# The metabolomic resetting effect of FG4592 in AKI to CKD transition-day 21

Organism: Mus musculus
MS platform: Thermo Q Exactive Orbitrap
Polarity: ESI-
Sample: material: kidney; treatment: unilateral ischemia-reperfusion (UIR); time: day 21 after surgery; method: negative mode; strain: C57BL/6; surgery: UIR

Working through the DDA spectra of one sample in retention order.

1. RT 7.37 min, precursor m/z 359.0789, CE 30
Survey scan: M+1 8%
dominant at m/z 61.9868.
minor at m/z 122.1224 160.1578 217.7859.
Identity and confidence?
Not annotated.

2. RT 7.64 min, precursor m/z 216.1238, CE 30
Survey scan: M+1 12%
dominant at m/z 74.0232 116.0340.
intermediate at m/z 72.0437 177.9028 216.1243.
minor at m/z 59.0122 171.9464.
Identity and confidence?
Ion C10H18NO4-, likely [M-H]- of C10H19NO4; structure open. Likely class: Carboxylic acids and derivatives. (p = 1.00).
Candidates for C10H19NO4 [M-H]-, with the chance of each: 2-(3-hydroxyoctanoylamino)acetic acid, CCCCCC(O)CC(=O)NCC(=O)O (in silico), p=0.15; something else, p=0.85

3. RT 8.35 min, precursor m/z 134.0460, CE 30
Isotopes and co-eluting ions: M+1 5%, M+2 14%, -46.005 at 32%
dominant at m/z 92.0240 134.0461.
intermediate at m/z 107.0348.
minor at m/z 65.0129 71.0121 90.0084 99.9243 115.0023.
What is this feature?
Ion formula C5H4N5-; adduct and structure open. (p = 0.92)

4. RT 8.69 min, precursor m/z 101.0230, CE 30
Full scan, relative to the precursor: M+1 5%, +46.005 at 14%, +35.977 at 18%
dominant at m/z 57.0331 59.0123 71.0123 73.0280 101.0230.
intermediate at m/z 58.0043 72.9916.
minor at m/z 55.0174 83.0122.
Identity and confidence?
Level 4: C4H5O3-.

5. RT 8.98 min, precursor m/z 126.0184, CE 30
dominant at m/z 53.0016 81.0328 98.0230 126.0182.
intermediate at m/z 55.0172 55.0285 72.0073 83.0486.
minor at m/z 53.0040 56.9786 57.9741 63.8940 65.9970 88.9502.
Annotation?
Ion formula C5H4NO3-; adduct and structure open. (p = 0.90)

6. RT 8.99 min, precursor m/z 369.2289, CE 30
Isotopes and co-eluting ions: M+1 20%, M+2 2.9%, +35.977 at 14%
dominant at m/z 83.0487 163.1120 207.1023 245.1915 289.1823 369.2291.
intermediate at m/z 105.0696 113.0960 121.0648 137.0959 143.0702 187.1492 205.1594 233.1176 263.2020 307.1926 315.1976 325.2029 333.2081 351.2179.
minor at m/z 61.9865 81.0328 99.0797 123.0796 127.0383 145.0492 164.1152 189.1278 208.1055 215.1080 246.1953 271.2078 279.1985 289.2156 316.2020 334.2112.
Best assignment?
Neutral formula C20H34O6 ([M-H]-); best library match 6-keto-PGF1a, SMILES C(CCC(=O)CC1C(O)CC(O)C1C=CC(O)CCCCC)CC(=O)O. Class: Fatty Acyls.

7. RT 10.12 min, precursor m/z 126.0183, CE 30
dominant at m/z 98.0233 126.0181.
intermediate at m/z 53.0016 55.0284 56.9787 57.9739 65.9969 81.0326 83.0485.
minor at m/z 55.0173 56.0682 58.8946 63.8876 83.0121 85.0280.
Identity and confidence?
Ion formula C5H4NO3-; adduct and structure open. (p = 0.90)

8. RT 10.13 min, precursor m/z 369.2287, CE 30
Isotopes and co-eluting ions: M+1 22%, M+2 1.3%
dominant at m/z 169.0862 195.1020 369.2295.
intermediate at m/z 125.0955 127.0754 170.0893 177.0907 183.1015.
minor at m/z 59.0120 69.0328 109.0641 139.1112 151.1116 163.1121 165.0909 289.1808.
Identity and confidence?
Level 2: TXB2 | C20H34O6 | [M-H]- | C(=CCC1C(O)CC(O)OC1C=CC(O)CCCCC)CCCC(=O)O

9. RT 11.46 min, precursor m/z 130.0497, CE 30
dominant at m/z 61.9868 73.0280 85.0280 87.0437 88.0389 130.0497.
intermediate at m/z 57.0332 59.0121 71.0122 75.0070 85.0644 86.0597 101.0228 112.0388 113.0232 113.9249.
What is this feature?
Ion formula C5H8NO3-; adduct and structure open. (p = 1.00)

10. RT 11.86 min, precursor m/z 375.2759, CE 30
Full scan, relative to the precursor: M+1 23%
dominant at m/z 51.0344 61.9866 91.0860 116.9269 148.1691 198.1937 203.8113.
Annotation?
No confident match or formula.

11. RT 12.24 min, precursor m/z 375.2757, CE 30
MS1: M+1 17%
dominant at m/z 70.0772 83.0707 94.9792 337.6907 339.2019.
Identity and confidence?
Not annotated.

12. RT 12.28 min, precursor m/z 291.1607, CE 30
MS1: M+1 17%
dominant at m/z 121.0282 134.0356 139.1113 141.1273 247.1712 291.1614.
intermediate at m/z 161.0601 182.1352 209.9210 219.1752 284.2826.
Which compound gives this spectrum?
No confident match or formula.
